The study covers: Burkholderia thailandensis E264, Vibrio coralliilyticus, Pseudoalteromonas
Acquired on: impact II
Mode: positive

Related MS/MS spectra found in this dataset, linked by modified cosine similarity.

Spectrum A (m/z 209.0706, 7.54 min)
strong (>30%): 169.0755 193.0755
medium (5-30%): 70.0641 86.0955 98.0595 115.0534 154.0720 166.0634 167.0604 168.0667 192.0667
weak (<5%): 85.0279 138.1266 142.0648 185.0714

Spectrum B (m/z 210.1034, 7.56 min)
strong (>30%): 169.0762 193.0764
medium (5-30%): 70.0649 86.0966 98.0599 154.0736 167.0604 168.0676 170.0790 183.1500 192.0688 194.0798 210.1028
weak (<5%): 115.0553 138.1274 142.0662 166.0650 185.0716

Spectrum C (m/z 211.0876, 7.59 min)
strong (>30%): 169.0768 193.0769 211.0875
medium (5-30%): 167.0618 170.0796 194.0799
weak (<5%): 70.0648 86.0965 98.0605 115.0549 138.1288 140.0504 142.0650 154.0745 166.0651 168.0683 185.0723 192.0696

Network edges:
B to C: +0.9842, +O -HN
A to C: +2.0170, +H2

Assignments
C: Assigned ions: 193.0769 C13H9N2+, 169.0768 C11H9N2+, 167.0618 C11H7N2+. C13H10N2O, [M+H]+: 1-acetyl beta carboline or an isomer (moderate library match). CC(=O)c1nccc2c1[nH]c1ccccc12
B: Composition C13H12N3+; not identified further. Estimated probability 1.00.
A: Composition C13H9N2O+; not identified further.
